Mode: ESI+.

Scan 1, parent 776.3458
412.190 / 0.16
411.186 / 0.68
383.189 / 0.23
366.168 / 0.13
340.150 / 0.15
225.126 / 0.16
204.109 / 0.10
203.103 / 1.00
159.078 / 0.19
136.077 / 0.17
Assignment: Ion C35H50N7O13+, likely [M+H]+ of C35H49N7O13; structure open. Likely class: Polypeptides. Estimated probability 0.94. Retention time: 421 s.
Possible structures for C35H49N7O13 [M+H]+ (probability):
- CC(C)CC(NC(=O)C1CCC(=O)N1)C(=O)NC(CC(=O)O)C(=O)NC(C)C(=O)NC(Cc1ccc(O)cc1)C(=O)N1CCCC1C(=O)NC(CO)C(=O)O (in silico) (0.10)
- something else (0.90)

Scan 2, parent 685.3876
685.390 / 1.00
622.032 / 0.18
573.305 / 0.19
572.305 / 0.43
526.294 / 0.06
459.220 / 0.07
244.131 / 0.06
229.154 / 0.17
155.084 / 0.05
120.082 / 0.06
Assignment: Ion C33H54N6NaO8+, likely [M+Na]+ of C33H54N6O8; structure open. Likely class: Polypeptides. This ion alone may not settle the call. Estimated probability 0.91. Retention time: 368 s.

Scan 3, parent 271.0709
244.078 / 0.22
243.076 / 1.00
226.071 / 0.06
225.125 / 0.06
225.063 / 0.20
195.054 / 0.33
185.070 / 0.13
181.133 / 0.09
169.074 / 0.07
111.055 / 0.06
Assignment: Main product ions: 243.076 C13H11N2O3+, 195.054 C12H7N2O+, 185.070 C11H9N2O+. Ion C14H11N2O4+, likely [M+H]+ of C14H10N2O4; structure open. Likely class: Harmala alkaloids. Estimated probability 0.96. Retention time: 417 s.
Possible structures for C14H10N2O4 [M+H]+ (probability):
- O=C(O)c1cc2c([nH]c3ccccc32)c(C(=O)CO)n1 (in silico) (0.09)
- COC(=O)c1cc2c([nH]c3ccccc32)c(C(=O)O)n1 (0.06)
- 1-methoxycarbonyl-9H-pyrido[3,4-b]indole-3-carboxylic acid, COC(=O)c1nc(C(=O)O)cc2c1[nH]c1ccccc12 (0.03)
- something else (0.82)

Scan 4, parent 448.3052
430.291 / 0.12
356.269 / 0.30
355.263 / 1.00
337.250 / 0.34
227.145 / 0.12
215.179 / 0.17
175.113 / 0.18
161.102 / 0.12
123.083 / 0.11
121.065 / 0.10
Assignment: Fragment formulas: 430.291 C26H40NO4+, 355.263 C24H35O2+, 337.250 C24H33O+, 215.179 C16H23+. Composition C26H42NO5+; not identified further. Likely class: Steroids and steroid derivatives. Estimated probability 1.00. Retention time: 464 s.

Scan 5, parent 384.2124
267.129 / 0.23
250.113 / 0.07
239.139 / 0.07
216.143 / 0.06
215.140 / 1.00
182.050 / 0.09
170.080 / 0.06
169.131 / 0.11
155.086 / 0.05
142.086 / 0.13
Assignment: Peaks explained: 239.139 C12H19N2O3+, 170.080 C8H12NO3+, 155.086 C12H11+, 142.086 C7H12NO2+. Ion C18H30N3O6+, likely [M+H]+ of C18H29N3O6; structure open. Estimated probability 0.92. Retention time: 385 s.

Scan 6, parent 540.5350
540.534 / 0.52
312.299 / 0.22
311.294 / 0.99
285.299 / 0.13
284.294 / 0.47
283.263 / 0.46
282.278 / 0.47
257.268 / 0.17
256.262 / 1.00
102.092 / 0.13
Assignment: Peaks explained: 311.294 C20H39O2+, 256.262 C16H34NO+. Composition C34H70NO3+; not identified further. Estimated probability 0.99. Retention time: 596 s.

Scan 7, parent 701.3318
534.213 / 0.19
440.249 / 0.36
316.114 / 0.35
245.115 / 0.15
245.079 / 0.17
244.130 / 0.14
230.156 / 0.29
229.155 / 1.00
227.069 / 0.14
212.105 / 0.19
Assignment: Fragment formulas: 244.130 C8H23NO5P+, 229.155 C11H21N2O3+. Formula only (level 4): C32H53N4O9PS, [M+H]+. Retention time: 377 s.

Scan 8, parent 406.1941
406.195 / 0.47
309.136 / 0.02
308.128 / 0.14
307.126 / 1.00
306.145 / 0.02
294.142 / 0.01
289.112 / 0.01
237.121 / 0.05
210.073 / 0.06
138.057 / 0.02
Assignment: Peaks explained: 307.126 C13H20N2NaO5+, 210.073 C8H13NNaO4+. Ion C18H29N3NaO6+, likely [M+Na]+ of C18H29N3O6; structure open. Estimated probability 0.99. Retention time: 386 s.

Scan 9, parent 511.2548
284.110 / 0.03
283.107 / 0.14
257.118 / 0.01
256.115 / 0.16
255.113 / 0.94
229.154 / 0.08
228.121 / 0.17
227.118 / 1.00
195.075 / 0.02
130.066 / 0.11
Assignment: Peaks explained: 283.107 C16H15N2O3+, 255.113 C15H15N2O2+, 229.154 C11H21N2O3+, 227.118 C14H15N2O+. Ion C27H35N4O6+, likely [M+H]+ of C27H34N4O6; structure open. Estimated probability 0.95. Retention time: 389 s.

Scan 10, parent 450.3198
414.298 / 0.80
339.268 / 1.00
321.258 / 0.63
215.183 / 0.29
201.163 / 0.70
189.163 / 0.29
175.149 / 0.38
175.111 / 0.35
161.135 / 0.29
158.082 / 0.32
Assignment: Losses: H4O2 (two waters) to 414.298. [M+H]+ of C26H43NO5. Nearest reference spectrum Glycoursodeoxycholic acid, CC(CCC(=O)NCC(=O)O)C1CCC2C3C(O)CC4CC(O)CCC4(C)C3CCC12C; the fit is partial, so an isomer is as likely. The isomer glycodeoxycholic acid (CC(CCC(=O)NCC(=O)O)C1CCC2C3CCC4CC(O)CCC4(C)C3CC(O)C12C) fits about as well. Belongs to Lipids and lipid-like molecules > Steroids and steroid derivatives. Retention time: 444 s.

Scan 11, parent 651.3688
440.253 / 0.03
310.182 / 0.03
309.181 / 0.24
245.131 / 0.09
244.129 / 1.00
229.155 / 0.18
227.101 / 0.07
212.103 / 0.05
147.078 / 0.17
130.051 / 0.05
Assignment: Composition C31H51N6O9+; not identified further. Estimated probability 0.95. Retention time: 413 s.

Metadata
Organism or sample type: Staphylococcus aureus
MS platform: maXis
Study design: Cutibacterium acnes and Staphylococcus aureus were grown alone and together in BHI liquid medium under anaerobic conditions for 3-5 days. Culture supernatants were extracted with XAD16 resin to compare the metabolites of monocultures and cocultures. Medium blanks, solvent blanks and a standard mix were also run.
Treatment: monoculture
Method: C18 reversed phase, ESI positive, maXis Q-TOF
Material: culture supernatant XAD16 extract
Strain: JE2
Medium: BHI liquid medium
Setting: anaerobic culture
Project: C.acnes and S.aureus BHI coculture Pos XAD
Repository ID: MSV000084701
